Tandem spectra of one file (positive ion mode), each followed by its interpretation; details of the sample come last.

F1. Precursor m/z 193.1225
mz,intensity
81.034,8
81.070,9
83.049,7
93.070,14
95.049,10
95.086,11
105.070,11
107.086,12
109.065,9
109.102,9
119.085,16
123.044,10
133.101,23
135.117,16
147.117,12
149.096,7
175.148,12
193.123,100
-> Ion formula C12H17O2+; adduct and structure open. It comes off at 313 s.
Peaks: 81.034 C5H5O+; 81.070 C6H9+; 83.049 C5H7O+; 93.070 C7H9+; 95.049 C6H7O+ (C6H10O lost); 95.086 C7H11+ (C5H6O2 lost); 105.070 C8H9+ (C4H8O2 lost); 107.086 C8H11+ (C4H6O2 lost); 109.065 C7H9O+ (C5H8O lost); 109.102 C8H13+ (C4H4O2 lost); 119.085 C9H11+ (C3H6O2 lost); 123.044 C7H7O2+ (C5H10 lost); 133.101 C10H13+ (C2H4O2 lost); 135.117 C10H15+ (C2H2O2 lost); 147.117 C11H15+ (CH2O2 lost); 149.096 C10H13O+ (C2H4O lost); 193.123 C12H17O2+ (precursor)

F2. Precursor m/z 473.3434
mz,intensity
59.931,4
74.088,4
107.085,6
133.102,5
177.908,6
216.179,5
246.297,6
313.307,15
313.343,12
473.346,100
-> Not annotated. It comes off at 314 s.

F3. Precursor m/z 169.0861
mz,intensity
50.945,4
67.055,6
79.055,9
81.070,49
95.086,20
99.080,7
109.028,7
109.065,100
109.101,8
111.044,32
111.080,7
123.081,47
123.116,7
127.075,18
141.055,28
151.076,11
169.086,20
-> Ion C9H13O3+, likely [M+H]+ of C9H12O3; structure open. It comes off at 363 s.
Possible structures for C9H12O3 [M+H]+ (probability): 3-methyl-2-(3-oxobutyl)-2H-furan-5-one, CC(=O)CCC1OC(=O)C=C1C, p=24%; CC(=O)CCC1=C(C)COC1=O (in silico), p=8%; 3,5-dimethyl-5-(2-oxopropyl)furan-2-one, CC(=O)CC1(C)C=C(C)C(=O)O1, p=5%; 2-(3-oxobutyl)cyclopentane-1,3-dione, CC(=O)CCC1C(=O)CCC1=O, p=3%; none of these, p=60%
Peaks: 67.055 C5H7+; 79.055 C6H7+ (C3H6O3 lost); 81.070 C6H9+ (C3H4O3 lost); 95.086 C7H11+ (C2H2O3 lost); 99.080 C6H11O+ (C3H2O2 lost); 109.028 C6H5O2+ (C3H8O lost); 109.065 C7H9O+ (C2H4O2 lost); 111.044 C6H7O2+ (C3H6O lost); 111.080 C7H11O+ (C2H2O2 lost); 127.075 C7H11O2+ (C2H2O lost); 141.055 C7H9O3+ (C2H4 lost); 151.076 C9H11O2+ (H2O lost); 169.086 C9H13O3+ (precursor)

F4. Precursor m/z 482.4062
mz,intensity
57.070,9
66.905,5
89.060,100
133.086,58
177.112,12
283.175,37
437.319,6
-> Ion C25H56NO7+, likely [M+NH4]+ of C25H52O7; structure open. It comes off at 366 s.
Possible structures for C25H52O7 [M+NH4]+ (probability): CCCCCCCCCCCCCOCCOCCOCCOCCOCCOCCO, p=28%; CCCCCCCCCCCC(C)OCCOCCOCCOCCOCCOCCO (in silico), p=6%; none of these, p=66%
Peaks: 57.070 C4H9+; 283.175 C12H27O7+

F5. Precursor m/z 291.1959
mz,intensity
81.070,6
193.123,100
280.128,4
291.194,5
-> Ion formula C18H27O3+; adduct and structure open. It comes off at 372 s.
Peaks: 81.070 C6H9+; 193.123 C12H17O2+ (C6H10O lost); 291.194 C18H27O3+ (precursor)

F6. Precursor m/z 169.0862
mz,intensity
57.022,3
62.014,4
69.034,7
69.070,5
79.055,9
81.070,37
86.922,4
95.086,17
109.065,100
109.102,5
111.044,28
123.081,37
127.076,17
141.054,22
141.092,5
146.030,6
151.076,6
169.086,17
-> Ion C9H13O3+, likely [M+H]+ of C9H12O3; structure open. It comes off at 378 s.
Possible structures for C9H12O3 [M+H]+ (probability): 3-methyl-2-(3-oxobutyl)-2H-furan-5-one, CC(=O)CCC1OC(=O)C=C1C, p=24%; CC(=O)CCC1=C(C)COC1=O (in silico), p=8%; 3,5-dimethyl-5-(2-oxopropyl)furan-2-one, CC(=O)CC1(C)C=C(C)C(=O)O1, p=5%; 2-(3-oxobutyl)cyclopentane-1,3-dione, CC(=O)CCC1C(=O)CCC1=O, p=3%; none of these, p=60%
Peaks: 69.034 C4H5O+; 69.070 C5H9+; 79.055 C6H7+ (C3H6O3 lost); 81.070 C6H9+ (C3H4O3 lost); 95.086 C7H11+ (C2H2O3 lost); 109.065 C7H9O+ (C2H4O2 lost); 111.044 C6H7O2+ (C3H6O lost); 127.076 C7H11O2+ (C2H2O lost); 141.054 C7H9O3+ (C2H4 lost); 141.092 C8H13O2+ (CO lost); 151.076 C9H11O2+ (H2O lost); 169.086 C9H13O3+ (precursor)

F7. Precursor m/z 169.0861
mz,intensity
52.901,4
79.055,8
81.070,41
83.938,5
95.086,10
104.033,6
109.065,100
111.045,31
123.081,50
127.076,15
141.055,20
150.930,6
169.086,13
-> Ion C9H13O3+, likely [M+H]+ of C9H12O3; structure open. It comes off at 394 s.
Possible structures for C9H12O3 [M+H]+ (probability): 3-methyl-2-(3-oxobutyl)-2H-furan-5-one, CC(=O)CCC1OC(=O)C=C1C, p=24%; CC(=O)CCC1=C(C)COC1=O (in silico), p=8%; 3,5-dimethyl-5-(2-oxopropyl)furan-2-one, CC(=O)CC1(C)C=C(C)C(=O)O1, p=5%; 2-(3-oxobutyl)cyclopentane-1,3-dione, CC(=O)CCC1C(=O)CCC1=O, p=3%; none of these, p=60%
Peaks: 79.055 C6H7+ (C3H6O3 lost); 81.070 C6H9+ (C3H4O3 lost); 95.086 C7H11+ (C2H2O3 lost); 109.065 C7H9O+ (C2H4O2 lost); 111.045 C6H7O2+ (C3H6O lost); 127.076 C7H11O2+ (C2H2O lost); 141.055 C7H9O3+ (C2H4 lost); 169.086 C9H13O3+ (precursor)

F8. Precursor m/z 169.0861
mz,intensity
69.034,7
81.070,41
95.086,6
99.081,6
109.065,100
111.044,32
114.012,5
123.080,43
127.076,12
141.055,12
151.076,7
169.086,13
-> Ion C9H13O3+, likely [M+H]+ of C9H12O3; structure open. It comes off at 409 s.
Possible structures for C9H12O3 [M+H]+ (probability): 3-methyl-2-(3-oxobutyl)-2H-furan-5-one, CC(=O)CCC1OC(=O)C=C1C, p=24%; CC(=O)CCC1=C(C)COC1=O (in silico), p=8%; 3,5-dimethyl-5-(2-oxopropyl)furan-2-one, CC(=O)CC1(C)C=C(C)C(=O)O1, p=5%; 2-(3-oxobutyl)cyclopentane-1,3-dione, CC(=O)CCC1C(=O)CCC1=O, p=3%; none of these, p=60%
Peaks: 69.034 C4H5O+; 81.070 C6H9+ (C3H4O3 lost); 95.086 C7H11+ (C2H2O3 lost); 99.081 C6H11O+ (C3H2O2 lost); 109.065 C7H9O+ (C2H4O2 lost); 111.044 C6H7O2+ (C3H6O lost); 127.076 C7H11O2+ (C2H2O lost); 141.055 C7H9O3+ (C2H4 lost); 151.076 C9H11O2+ (H2O lost); 169.086 C9H13O3+ (precursor)

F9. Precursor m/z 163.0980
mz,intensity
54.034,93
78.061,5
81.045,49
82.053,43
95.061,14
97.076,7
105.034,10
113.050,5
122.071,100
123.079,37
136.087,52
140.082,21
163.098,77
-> Ion formula C8H11N4+; adduct and structure open. It comes off at 478 s.
Peaks: 54.034 C3H4N+; 81.045 C4H5N2+ (C4H6N2 lost); 95.061 C5H7N2+ (C3H4N2 lost); 97.076 C5H9N2+ (C3H2N2 lost); 122.071 C6H8N3+ (C2H3N lost); 136.087 C7H10N3+ (HCN lost); 163.098 C8H11N4+ (precursor)

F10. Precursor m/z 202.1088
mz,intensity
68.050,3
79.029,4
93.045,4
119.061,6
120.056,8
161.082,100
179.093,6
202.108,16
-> Ion formula C10H12N5+; adduct and structure open. It comes off at 489 s.
Peaks: 79.029 C4H3N2+; 93.045 C5H5N2+; 119.061 C7H7N2+ (C3H5N3 lost); 120.056 C6H6N3+ (C4H6N2 lost); 161.082 C8H9N4+ (C2H3N lost); 202.108 C10H12N5+ (precursor)

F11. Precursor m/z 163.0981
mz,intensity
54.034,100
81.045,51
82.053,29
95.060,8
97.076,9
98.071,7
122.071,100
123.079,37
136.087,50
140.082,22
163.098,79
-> Ion formula C8H11N4+; adduct and structure open. It comes off at 493 s.
Peaks: 54.034 C3H4N+; 81.045 C4H5N2+ (C4H6N2 lost); 95.060 C5H7N2+ (C3H4N2 lost); 97.076 C5H9N2+ (C3H2N2 lost); 98.071 C4H8N3+ (C4H3N lost); 122.071 C6H8N3+ (C2H3N lost); 136.087 C7H10N3+ (HCN lost); 163.098 C8H11N4+ (precursor)

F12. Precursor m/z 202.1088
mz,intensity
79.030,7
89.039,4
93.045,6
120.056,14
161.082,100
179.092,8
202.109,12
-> Ion formula C10H12N5+; adduct and structure open. It comes off at 519 s.
Peaks: 79.030 C4H3N2+; 89.039 C7H5+; 93.045 C5H5N2+; 120.056 C6H6N3+ (C4H6N2 lost); 161.082 C8H9N4+ (C2H3N lost); 202.109 C10H12N5+ (precursor)

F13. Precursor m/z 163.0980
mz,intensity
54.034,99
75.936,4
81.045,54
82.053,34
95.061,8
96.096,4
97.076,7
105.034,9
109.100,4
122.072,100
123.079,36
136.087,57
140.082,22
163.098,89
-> Ion formula C8H11N4+; adduct and structure open. It comes off at 523 s.
Peaks: 54.034 C3H4N+; 81.045 C4H5N2+ (C4H6N2 lost); 95.061 C5H7N2+ (C3H4N2 lost); 97.076 C5H9N2+ (C3H2N2 lost); 122.072 C6H8N3+ (C2H3N lost); 136.087 C7H10N3+ (HCN lost); 163.098 C8H11N4+ (precursor)

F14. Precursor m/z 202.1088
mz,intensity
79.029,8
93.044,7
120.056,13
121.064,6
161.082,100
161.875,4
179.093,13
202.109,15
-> Ion formula C10H12N5+; adduct and structure open. It comes off at 534 s.
Peaks: 79.029 C4H3N2+; 93.044 C5H5N2+; 120.056 C6H6N3+ (C4H6N2 lost); 161.082 C8H9N4+ (C2H3N lost); 202.109 C10H12N5+ (precursor)

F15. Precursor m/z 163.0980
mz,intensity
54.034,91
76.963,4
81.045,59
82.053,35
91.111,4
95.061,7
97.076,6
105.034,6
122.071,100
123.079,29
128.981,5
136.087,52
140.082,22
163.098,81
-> Ion formula C8H11N4+; adduct and structure open. It comes off at 539 s.
Peaks: 54.034 C3H4N+; 81.045 C4H5N2+ (C4H6N2 lost); 95.061 C5H7N2+ (C3H4N2 lost); 97.076 C5H9N2+ (C3H2N2 lost); 122.071 C6H8N3+ (C2H3N lost); 136.087 C7H10N3+ (HCN lost); 163.098 C8H11N4+ (precursor)

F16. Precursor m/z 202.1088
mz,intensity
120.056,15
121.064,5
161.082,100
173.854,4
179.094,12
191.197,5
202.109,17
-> Ion formula C10H12N5+; adduct and structure open. It comes off at 549 s.
Peaks: 120.056 C6H6N3+ (C4H6N2 lost); 161.082 C8H9N4+ (C2H3N lost); 202.109 C10H12N5+ (precursor)

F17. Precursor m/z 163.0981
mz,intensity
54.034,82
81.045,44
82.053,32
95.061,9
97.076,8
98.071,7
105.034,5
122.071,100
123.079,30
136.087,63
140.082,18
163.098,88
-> Ion formula C8H11N4+; adduct and structure open. It comes off at 554 s.
Peaks: 54.034 C3H4N+; 81.045 C4H5N2+ (C4H6N2 lost); 95.061 C5H7N2+ (C3H4N2 lost); 97.076 C5H9N2+ (C3H2N2 lost); 98.071 C4H8N3+ (C4H3N lost); 122.071 C6H8N3+ (C2H3N lost); 136.087 C7H10N3+ (HCN lost); 163.098 C8H11N4+ (precursor)

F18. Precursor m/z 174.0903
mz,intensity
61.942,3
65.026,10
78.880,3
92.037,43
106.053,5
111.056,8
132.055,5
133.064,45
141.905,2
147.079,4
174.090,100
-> Unassigned. It comes off at 560 s.

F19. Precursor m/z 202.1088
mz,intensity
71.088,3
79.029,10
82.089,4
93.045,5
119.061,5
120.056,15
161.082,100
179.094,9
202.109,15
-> Ion formula C10H12N5+; adduct and structure open. It comes off at 565 s.
Peaks: 79.029 C4H3N2+; 93.045 C5H5N2+; 119.061 C7H7N2+ (C3H5N3 lost); 120.056 C6H6N3+ (C4H6N2 lost); 161.082 C8H9N4+ (C2H3N lost); 202.109 C10H12N5+ (precursor)

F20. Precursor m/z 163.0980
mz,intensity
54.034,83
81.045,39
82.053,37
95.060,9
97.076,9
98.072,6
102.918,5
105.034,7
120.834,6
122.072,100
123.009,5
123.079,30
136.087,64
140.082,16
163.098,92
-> Ion formula C8H11N4+; adduct and structure open. It comes off at 569 s.
Peaks: 54.034 C3H4N+; 81.045 C4H5N2+ (C4H6N2 lost); 95.060 C5H7N2+ (C3H4N2 lost); 97.076 C5H9N2+ (C3H2N2 lost); 98.072 C4H8N3+ (C4H3N lost); 122.072 C6H8N3+ (C2H3N lost); 136.087 C7H10N3+ (HCN lost); 163.098 C8H11N4+ (precursor)

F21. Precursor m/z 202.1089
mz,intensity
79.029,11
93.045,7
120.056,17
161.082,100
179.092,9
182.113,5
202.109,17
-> Ion formula C10H12N5+; adduct and structure open. It comes off at 580 s.
Peaks: 79.029 C4H3N2+; 93.045 C5H5N2+; 120.056 C6H6N3+ (C4H6N2 lost); 161.082 C8H9N4+ (C2H3N lost); 202.109 C10H12N5+ (precursor)

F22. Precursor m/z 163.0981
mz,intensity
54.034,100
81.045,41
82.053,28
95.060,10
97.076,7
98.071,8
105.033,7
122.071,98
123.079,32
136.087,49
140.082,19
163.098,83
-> Ion formula C8H11N4+; adduct and structure open. It comes off at 584 s.
Peaks: 54.034 C3H4N+; 81.045 C4H5N2+ (C4H6N2 lost); 95.060 C5H7N2+ (C3H4N2 lost); 97.076 C5H9N2+ (C3H2N2 lost); 98.071 C4H8N3+ (C4H3N lost); 122.071 C6H8N3+ (C2H3N lost); 136.087 C7H10N3+ (HCN lost); 163.098 C8H11N4+ (precursor)

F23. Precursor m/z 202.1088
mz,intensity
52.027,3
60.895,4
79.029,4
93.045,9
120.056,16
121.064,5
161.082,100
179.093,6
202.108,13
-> Ion formula C10H12N5+; adduct and structure open. It comes off at 595 s.
Peaks: 93.045 C5H5N2+; 120.056 C6H6N3+ (C4H6N2 lost); 161.082 C8H9N4+ (C2H3N lost); 202.108 C10H12N5+ (precursor)

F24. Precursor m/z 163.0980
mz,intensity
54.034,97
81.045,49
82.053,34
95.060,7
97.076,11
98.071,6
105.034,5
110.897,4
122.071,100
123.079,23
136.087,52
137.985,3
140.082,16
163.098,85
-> Ion formula C8H11N4+; adduct and structure open. It comes off at 599 s.
Peaks: 54.034 C3H4N+; 81.045 C4H5N2+ (C4H6N2 lost); 95.060 C5H7N2+ (C3H4N2 lost); 97.076 C5H9N2+ (C3H2N2 lost); 98.071 C4H8N3+ (C4H3N lost); 122.071 C6H8N3+ (C2H3N lost); 136.087 C7H10N3+ (HCN lost); 163.098 C8H11N4+ (precursor)

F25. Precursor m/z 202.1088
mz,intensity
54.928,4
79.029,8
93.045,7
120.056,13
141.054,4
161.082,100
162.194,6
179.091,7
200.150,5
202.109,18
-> Ion formula C10H12N5+; adduct and structure open. It comes off at 610 s.
Peaks: 79.029 C4H3N2+; 93.045 C5H5N2+; 120.056 C6H6N3+ (C4H6N2 lost); 161.082 C8H9N4+ (C2H3N lost); 202.109 C10H12N5+ (precursor)

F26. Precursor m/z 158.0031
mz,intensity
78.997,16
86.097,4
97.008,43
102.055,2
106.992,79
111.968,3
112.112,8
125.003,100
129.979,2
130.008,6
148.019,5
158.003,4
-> Unassigned. It comes off at 620 s.

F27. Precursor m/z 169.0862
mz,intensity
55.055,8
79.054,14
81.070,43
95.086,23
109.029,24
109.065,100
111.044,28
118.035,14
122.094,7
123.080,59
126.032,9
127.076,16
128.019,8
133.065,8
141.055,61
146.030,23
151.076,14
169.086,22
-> Ion C9H13O3+, likely [M+H]+ of C9H12O3; structure open. It comes off at 622 s.
Possible structures for C9H12O3 [M+H]+ (probability): 3-methyl-2-(3-oxobutyl)-2H-furan-5-one, CC(=O)CCC1OC(=O)C=C1C, p=16%; CC(=O)CCC1=C(C)COC1=O (in silico), p=8%; 3,5-dimethyl-5-(2-oxopropyl)furan-2-one, CC(=O)CC1(C)C=C(C)C(=O)O1, p=5%; 2-(3-oxobutyl)cyclopentane-1,3-dione, CC(=O)CCC1C(=O)CCC1=O, p=3%; none of these, p=68%
Peaks: 55.055 C4H7+; 79.054 C6H7+ (C3H6O3 lost); 81.070 C6H9+ (C3H4O3 lost); 95.086 C7H11+ (C2H2O3 lost); 109.029 C6H5O2+ (C3H8O lost); 109.065 C7H9O+ (C2H4O2 lost); 111.044 C6H7O2+ (C3H6O lost); 127.076 C7H11O2+ (C2H2O lost); 133.065 C9H9O+ (2 H2O lost); 141.055 C7H9O3+ (C2H4 lost); 151.076 C9H11O2+ (H2O lost); 169.086 C9H13O3+ (precursor)

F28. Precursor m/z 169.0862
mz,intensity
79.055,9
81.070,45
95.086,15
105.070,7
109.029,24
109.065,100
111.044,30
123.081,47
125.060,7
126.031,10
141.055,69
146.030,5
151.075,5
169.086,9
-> Ion C9H13O3+, likely [M+H]+ of C9H12O3; structure open. It comes off at 637 s.
Possible structures for C9H12O3 [M+H]+ (probability): 3-methyl-2-(3-oxobutyl)-2H-furan-5-one, CC(=O)CCC1OC(=O)C=C1C, p=16%; CC(=O)CCC1=C(C)COC1=O (in silico), p=8%; 3,5-dimethyl-5-(2-oxopropyl)furan-2-one, CC(=O)CC1(C)C=C(C)C(=O)O1, p=5%; 2-(3-oxobutyl)cyclopentane-1,3-dione, CC(=O)CCC1C(=O)CCC1=O, p=3%; none of these, p=68%
Peaks: 79.055 C6H7+ (C3H6O3 lost); 81.070 C6H9+ (C3H4O3 lost); 95.086 C7H11+ (C2H2O3 lost); 105.070 C8H9+ (CH2O2 + H2O lost); 109.029 C6H5O2+ (C3H8O lost); 109.065 C7H9O+ (C2H4O2 lost); 111.044 C6H7O2+ (C3H6O lost); 125.060 C7H9O2+ (C2H4O lost); 126.031 C6H6O3+•; 141.055 C7H9O3+ (C2H4 lost); 151.075 C9H11O2+ (H2O lost); 169.086 C9H13O3+ (precursor)

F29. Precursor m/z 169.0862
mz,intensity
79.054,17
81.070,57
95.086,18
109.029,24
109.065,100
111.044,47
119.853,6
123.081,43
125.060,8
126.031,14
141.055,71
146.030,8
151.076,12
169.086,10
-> Ion C9H13O3+, likely [M+H]+ of C9H12O3; structure open. It comes off at 652 s.
Possible structures for C9H12O3 [M+H]+ (probability): 3-methyl-2-(3-oxobutyl)-2H-furan-5-one, CC(=O)CCC1OC(=O)C=C1C, p=16%; CC(=O)CCC1=C(C)COC1=O (in silico), p=8%; 3,5-dimethyl-5-(2-oxopropyl)furan-2-one, CC(=O)CC1(C)C=C(C)C(=O)O1, p=5%; 2-(3-oxobutyl)cyclopentane-1,3-dione, CC(=O)CCC1C(=O)CCC1=O, p=3%; none of these, p=68%
Peaks: 79.054 C6H7+ (C3H6O3 lost); 81.070 C6H9+ (C3H4O3 lost); 95.086 C7H11+ (C2H2O3 lost); 109.029 C6H5O2+ (C3H8O lost); 109.065 C7H9O+ (C2H4O2 lost); 111.044 C6H7O2+ (C3H6O lost); 125.060 C7H9O2+ (C2H4O lost); 126.031 C6H6O3+•; 141.055 C7H9O3+ (C2H4 lost); 151.076 C9H11O2+ (H2O lost); 169.086 C9H13O3+ (precursor)

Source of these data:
Sample origin: Homo sapiens
Mass spectrometer: Q Exactive
Sample: material: skin swab
Project: Pharm vs Control Skin study
Keywords: Skin, Metabolomics, Drugs
MassIVE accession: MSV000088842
